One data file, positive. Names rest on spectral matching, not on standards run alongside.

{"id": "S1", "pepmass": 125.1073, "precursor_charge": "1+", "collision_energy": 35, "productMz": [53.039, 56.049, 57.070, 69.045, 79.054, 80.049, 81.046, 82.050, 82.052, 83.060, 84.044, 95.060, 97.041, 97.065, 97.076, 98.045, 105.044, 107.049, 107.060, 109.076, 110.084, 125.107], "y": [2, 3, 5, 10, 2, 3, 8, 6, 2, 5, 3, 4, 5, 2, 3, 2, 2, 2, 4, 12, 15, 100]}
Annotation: Fragment formulas: 109.076 C6H9N2+, 83.060 C4H7N2+, 69.045 C3H5N2+, 57.070 C4H9+. Composition C7H13N2+; not identified further. Estimated probability 1.00. It comes off at 12.7 min.

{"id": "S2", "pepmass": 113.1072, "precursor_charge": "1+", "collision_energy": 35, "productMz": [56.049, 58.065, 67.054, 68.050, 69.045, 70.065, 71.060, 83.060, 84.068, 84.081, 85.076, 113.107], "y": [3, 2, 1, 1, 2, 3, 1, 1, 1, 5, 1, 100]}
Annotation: Main product ions: 84.081 C5H10N+, 70.065 C4H8N+, 56.049 C3H6N+. Tentative: 1,4-Diazabicyclo[2.2.2]octane (C6H12N2, [M+H]+), C1CN2CCN1CC2, or a close isomer. It comes off at 12.7 min.

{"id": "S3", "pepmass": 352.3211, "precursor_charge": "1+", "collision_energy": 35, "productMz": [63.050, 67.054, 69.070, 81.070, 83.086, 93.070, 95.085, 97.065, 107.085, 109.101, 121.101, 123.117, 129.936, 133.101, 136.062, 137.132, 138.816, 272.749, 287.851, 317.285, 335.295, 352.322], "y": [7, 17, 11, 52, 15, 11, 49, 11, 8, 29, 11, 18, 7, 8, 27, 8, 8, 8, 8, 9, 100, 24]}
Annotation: Peaks explained: 335.295 C22H39O2+, 81.070 C6H9+. Composition C22H42NO2+; not identified further. Estimated probability 1.00. It comes off at 12.7 min.

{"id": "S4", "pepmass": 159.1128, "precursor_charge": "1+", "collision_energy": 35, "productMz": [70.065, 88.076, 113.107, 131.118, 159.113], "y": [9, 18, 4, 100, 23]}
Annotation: Assigned ions: 131.118 C6H15N2O+, 88.076 C4H10NO+, 70.065 C4H8N+. Composition C7H15N2O2+; not identified further. Class: Diazinanes. Estimated probability 1.00. It comes off at 12.7 min.

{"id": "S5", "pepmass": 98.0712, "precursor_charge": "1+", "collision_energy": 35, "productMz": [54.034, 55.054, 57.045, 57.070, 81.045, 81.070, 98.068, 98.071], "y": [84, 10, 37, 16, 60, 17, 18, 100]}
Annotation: Main product ions: 81.045 C4H5N2+, 57.045 C2H5N2+, 54.034 C3H4N+. Composition C4H8N3+; not identified further. Estimated probability 1.00. It comes off at 12.7 min.

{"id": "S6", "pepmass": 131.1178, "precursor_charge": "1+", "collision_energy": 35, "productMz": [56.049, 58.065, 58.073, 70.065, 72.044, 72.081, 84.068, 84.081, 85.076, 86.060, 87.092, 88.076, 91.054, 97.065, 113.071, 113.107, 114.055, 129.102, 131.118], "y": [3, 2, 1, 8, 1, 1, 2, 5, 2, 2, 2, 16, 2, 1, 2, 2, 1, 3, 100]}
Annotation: Assigned ions: 88.076 C4H10NO+, 84.081 C5H10N+, 70.065 C4H8N+, 56.049 C3H6N+. Formula C6H14N2O, ion [M+H]+. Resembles 1-Piperazineethanol (OCCN1CCNCC1) but not peak for peak; possibly an isomer. Possibly an in-source product of S4. It comes off at 12.7 min.

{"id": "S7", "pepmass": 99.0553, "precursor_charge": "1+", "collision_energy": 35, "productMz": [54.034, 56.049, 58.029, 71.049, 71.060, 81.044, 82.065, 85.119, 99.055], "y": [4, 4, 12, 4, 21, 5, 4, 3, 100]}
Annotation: Fragments: 71.060 C3H7N2+, 58.029 C2H4NO+. Composition C4H7N2O+; not identified further. Estimated probability 1.00. It comes off at 12.7 min.

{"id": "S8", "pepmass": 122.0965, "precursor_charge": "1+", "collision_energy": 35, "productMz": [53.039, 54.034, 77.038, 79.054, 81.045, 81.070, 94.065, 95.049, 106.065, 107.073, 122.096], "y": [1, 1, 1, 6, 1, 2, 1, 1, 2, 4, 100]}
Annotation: Fragment formulas: 106.065 C7H8N+, 79.054 C6H7+. Composition C8H12N+; not identified further. Class: Pyridines and derivatives. Estimated probability 1.00. It comes off at 12.7 min.

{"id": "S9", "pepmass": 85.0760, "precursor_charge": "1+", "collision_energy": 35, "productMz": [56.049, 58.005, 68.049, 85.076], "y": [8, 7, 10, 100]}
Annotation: Main product ions: 68.049 C4H6N+, 56.049 C3H6N+. Composition C4H9N2+; not identified further. Possibly formed in the source. Estimated probability 0.99. It comes off at 12.7 min.

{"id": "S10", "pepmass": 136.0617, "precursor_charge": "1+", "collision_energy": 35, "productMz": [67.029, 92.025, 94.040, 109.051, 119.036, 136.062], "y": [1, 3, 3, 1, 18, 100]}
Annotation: The precursor loses H3N (ammonia) to 119.036. Putatively Adenine (C5H5N5, [M+H]+): Nc1ncnc2[nH]cnc12. It comes off at 12.7 min.

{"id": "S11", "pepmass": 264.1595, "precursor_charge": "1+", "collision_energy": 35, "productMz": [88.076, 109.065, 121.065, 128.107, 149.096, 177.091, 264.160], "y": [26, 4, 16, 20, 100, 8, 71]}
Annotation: Fragments: 149.096 C10H13O+, 128.107 C7H14NO+, 121.065 C8H9O+, 88.076 C4H10NO+. Composition C15H22NO3+; not identified further. Estimated probability 1.00. It comes off at 12.8 min.

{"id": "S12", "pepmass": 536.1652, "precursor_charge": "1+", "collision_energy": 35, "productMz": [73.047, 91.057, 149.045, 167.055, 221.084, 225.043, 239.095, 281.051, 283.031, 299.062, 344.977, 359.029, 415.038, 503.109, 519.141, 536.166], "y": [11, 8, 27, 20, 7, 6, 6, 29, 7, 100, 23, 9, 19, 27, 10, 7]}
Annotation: No confident match or formula. It comes off at 12.8 min.

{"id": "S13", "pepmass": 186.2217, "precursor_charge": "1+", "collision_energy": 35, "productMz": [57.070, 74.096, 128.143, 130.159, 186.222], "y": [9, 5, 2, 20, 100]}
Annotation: Assigned ions: 130.159 C8H20N+, 74.096 C4H12N+, 57.070 C4H9+. Composition C12H28N+; not identified further. Estimated probability 1.00. It comes off at 12.8 min.

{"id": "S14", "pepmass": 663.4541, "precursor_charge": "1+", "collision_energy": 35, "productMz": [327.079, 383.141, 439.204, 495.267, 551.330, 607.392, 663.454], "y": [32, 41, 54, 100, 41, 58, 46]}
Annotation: Assigned ions: 607.392 C38H56O4P+, 551.330 C34H48O4P+, 495.267 C30H40O4P+, 439.204 C26H32O4P+, 383.141 C22H24O4P+. Tentative: Tris(2,4-di-tert-butylphenyl)phosphate (C42H63O4P, [M+H]+), CC(C)(C)c1ccc(OP(=O)(Oc2ccc(C(C)(C)C)cc2C(C)(C)C)Oc2ccc(C(C)(C)C)cc2C(C)(C)C)c(C(C)(C)C)c1, or a close isomer. It comes off at 12.8 min.

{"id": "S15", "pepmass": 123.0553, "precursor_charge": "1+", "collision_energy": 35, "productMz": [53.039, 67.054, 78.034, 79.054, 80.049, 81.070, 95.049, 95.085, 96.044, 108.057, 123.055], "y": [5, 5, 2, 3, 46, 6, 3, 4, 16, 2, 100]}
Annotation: Peaks explained: 96.044 C5H6NO+, 80.049 C5H6N+, 78.034 C5H4N+, 53.039 C4H5+. [M+H]+ of C6H6N2O. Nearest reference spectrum Nicotinamide, NC(=O)c1cccnc1; the fit is partial, so an isomer is as likely. The isomer Isonicotinamide (NC(=O)c1ccncc1) fits about as well. It comes off at 12.8 min.

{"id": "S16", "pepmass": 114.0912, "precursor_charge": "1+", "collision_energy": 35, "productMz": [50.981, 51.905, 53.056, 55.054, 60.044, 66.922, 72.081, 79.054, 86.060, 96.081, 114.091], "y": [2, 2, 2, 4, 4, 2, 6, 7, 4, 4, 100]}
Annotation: Peaks explained: 96.081 C6H10N+, 79.054 C6H7+, 72.081 C4H10N+. Composition C6H12NO+; not identified further. Estimated probability 0.99. It comes off at 12.8 min.

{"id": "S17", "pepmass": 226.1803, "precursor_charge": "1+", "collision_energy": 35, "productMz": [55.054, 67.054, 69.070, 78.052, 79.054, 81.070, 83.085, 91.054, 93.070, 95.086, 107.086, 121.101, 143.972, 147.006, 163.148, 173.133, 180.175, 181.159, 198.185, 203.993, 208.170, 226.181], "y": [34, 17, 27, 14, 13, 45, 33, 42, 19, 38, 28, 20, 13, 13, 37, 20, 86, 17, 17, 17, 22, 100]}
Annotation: Assigned ions: 180.175 C12H22N+, 95.086 C7H11+, 91.054 C7H7+, 81.070 C6H9+. Composition C13H24NO2+; not identified further. Estimated probability 1.00. It comes off at 12.8 min.

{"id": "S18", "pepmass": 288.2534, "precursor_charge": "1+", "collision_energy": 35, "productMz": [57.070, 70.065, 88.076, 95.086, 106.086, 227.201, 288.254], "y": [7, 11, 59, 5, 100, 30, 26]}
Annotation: Assigned ions: 227.201 C14H27O2+, 106.086 C4H12NO2+, 88.076 C4H10NO+, 70.065 C4H8N+. C16H33NO3, seen as [M+H]+. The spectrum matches Lauryl diethanolamide, CCCCCCCCCCCC(=O)N(CCO)CCO (MSI level 2). Chain isomers are possible. It comes off at 12.8 min.

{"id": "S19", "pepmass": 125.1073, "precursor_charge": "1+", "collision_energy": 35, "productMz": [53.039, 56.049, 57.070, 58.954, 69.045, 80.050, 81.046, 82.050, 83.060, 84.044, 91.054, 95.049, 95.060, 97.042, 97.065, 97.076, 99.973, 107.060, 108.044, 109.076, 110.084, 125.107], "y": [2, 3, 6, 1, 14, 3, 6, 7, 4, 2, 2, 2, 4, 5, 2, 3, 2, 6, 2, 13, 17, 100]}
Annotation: Assigned ions: 109.076 C6H9N2+, 69.045 C3H5N2+. Composition C7H13N2+; not identified further. Estimated probability 1.00. It comes off at 12.8 min.

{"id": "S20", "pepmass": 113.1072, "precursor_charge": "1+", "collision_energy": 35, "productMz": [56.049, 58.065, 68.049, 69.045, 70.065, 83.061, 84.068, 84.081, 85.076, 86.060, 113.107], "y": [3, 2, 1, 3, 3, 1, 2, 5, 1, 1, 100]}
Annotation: Fragment formulas: 84.081 C5H10N+, 70.065 C4H8N+, 56.049 C3H6N+. C6H12N2, [M+H]+: 1,4-Diazabicyclo[2.2.2]octane or an isomer (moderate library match). C1CN2CCN1CC2. It comes off at 12.8 min.

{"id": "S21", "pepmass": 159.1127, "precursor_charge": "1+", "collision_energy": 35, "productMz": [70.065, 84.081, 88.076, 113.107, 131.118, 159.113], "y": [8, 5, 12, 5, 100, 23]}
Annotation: Assigned ions: 131.118 C6H15N2O+, 113.107 C6H13N2+, 88.076 C4H10NO+, 84.081 C5H10N+, 70.065 C4H8N+. Composition C7H15N2O2+; not identified further. Estimated probability 1.00. It comes off at 12.8 min.

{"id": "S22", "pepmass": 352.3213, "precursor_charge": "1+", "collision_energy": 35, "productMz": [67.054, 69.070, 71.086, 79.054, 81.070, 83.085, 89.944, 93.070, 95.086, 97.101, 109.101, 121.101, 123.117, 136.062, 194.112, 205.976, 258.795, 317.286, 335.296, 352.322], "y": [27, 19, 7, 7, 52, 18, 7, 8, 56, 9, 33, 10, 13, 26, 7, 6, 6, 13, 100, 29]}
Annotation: Main product ions: 335.296 C22H39O2+, 109.101 C8H13+, 95.086 C7H11+, 81.070 C6H9+, 69.070 C5H9+, 67.054 C5H7+. Composition C22H42NO2+; not identified further. Estimated probability 1.00. It comes off at 12.8 min.

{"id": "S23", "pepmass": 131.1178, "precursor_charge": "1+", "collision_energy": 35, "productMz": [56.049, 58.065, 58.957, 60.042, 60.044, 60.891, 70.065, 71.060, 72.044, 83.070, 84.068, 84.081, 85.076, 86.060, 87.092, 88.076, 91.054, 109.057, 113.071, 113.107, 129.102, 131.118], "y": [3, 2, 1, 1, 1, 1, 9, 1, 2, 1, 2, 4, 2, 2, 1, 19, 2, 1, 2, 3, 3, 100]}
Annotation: Fragment formulas: 113.107 C6H13N2+, 88.076 C4H10NO+, 84.081 C5H10N+, 70.065 C4H8N+, 58.065 C3H8N+, 56.049 C3H6N+. C6H14N2O, [M+H]+: 1-Piperazineethanol or an isomer (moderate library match). OCCN1CCNCC1 Possibly an in-source product of S21. It comes off at 12.8 min.

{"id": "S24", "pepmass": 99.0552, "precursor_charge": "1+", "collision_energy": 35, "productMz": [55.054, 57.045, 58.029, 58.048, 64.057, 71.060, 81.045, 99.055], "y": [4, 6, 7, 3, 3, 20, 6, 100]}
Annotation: Assigned ions: 71.060 C3H7N2+, 58.029 C2H4NO+, 57.045 C2H5N2+. Composition C4H7N2O+; not identified further. Estimated probability 1.00. It comes off at 12.8 min.

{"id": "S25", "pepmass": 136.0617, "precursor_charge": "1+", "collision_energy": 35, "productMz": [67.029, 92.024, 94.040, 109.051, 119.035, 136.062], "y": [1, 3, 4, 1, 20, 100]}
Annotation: Neutral formula C5H5N5 ([M+H]+); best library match Adenine, SMILES Nc1ncnc2[nH]cnc12. It comes off at 12.8 min.

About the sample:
Species: Homo sapiens
Mass spectrometer: Thermo Orbitrap Fusion Lumos Tribrid
Run details: material: pre-infusion CD19 CAR-T cells; method: HILIC positive mode; clinical group: leukemia; outcome: Short term responders; sample source: CAR-T cells
Dataset: Immunometabolic determinants of long-term response in preinfusion CAR-T cells of the leukemia patients receiving CD19 CAR T cell therapy
